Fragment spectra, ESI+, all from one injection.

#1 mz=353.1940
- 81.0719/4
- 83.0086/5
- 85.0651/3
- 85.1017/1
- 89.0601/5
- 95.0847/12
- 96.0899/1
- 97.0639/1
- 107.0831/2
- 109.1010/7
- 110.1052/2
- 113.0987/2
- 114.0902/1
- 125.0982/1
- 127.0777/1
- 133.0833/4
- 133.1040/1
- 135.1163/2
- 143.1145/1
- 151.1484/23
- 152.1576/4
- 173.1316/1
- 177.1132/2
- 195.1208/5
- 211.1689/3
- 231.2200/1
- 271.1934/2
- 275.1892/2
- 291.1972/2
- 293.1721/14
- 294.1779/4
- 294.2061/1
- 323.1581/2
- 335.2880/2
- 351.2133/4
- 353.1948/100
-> Likely formula C17H30O6 ([M+Na]+, ion C17H30NaO6+). Estimated probability 0.94. Retention 248 s.
Peak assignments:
  353.1948: C17H30NaO6+ (precursor)
  293.1721: C15H26NaO4+ loss of C2H4O2
  177.1132: C8H17O4+
  151.1484: C11H19+
  135.1163: C10H15+
  109.1010: C8H13+
  97.0639: C4H10NaO+
  95.0847: C7H11+
  89.0601: C4H9O2+
  85.1017: C6H13+
  85.0651: C5H9O+
Chance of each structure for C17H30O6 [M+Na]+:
  CCCCCCCCC(OC(C)=O)C(COC(C)=O)OC(C)=O (in silico): 5%
  2,2-bis(acetyloxymethyl)nonyl acetate, CCCCCCCC(COC(C)=O)(COC(C)=O)COC(C)=O: 5%
  something else: 90%

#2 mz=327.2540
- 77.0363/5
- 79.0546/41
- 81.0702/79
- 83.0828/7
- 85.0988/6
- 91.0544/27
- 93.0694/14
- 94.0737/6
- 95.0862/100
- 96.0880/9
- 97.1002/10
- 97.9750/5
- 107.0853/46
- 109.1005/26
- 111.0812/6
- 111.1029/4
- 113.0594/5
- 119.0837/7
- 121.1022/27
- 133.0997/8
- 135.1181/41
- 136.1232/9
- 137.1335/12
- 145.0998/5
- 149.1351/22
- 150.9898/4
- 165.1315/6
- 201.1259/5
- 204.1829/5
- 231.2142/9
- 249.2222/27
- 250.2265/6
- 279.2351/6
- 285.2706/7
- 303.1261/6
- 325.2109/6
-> Level 3: related to the [M+H-H2O]+ ion of Avocadene 2-acetate, C=CCCCCCCCCCCCC(O)CC(CO)OC(C)=O, with +O (+15.9949 Da). That gives C19H35O4+. Treat the relationship as a lead only. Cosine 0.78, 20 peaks. Retention 249 s.
Peak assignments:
  249.2222: C17H29O+ loss of C2H6O3
  137.1335: C10H17+
  135.1181: C10H15+
  121.1022: C9H13+
  113.0594: C6H9O2+
  111.0812: C7H11O+
  109.1005: C8H13+
  107.0853: C8H11+
  95.0862: C7H11+
  93.0694: C7H9+
  91.0544: C7H7+
  81.0702: C6H9+
  79.0546: C6H7+

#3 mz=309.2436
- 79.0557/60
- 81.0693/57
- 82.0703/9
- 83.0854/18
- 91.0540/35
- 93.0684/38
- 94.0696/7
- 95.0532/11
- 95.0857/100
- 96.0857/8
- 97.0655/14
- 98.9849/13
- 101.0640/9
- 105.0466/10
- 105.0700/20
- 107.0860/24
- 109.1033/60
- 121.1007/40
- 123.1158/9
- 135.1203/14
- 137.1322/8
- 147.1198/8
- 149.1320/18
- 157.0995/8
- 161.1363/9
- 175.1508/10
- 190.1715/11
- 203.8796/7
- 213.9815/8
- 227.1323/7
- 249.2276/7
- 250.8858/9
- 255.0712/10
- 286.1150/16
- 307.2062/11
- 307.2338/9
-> The ion is C19H33O3+. Estimated probability 1.00. Retention 248 s.
Peak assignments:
  190.1715: C14H22+•
  149.1320: C11H17+
  137.1322: C10H17+
  121.1007: C9H13+
  107.0860: C8H11+
  105.0700: C8H9+
  97.0655: C6H9O+
  95.0857: C7H11+
  91.0540: C7H7+
  83.0854: C6H11+
  81.0693: C6H9+
Chance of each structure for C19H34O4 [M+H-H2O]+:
  Avocadyne Acetate, C#CCCCCCCCCCCCC(O)CC(O)COC(C)=O: 11%
  something else: 89%

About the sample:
Organism or sample type: Homo sapiens
Instrument: maXis
Study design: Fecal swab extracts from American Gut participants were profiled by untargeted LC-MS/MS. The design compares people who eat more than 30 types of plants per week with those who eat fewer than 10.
Extract: 90% ethanol-water
Material: feces (swab extract)
Dataset: AMG Veg 500 09222016
MassIVE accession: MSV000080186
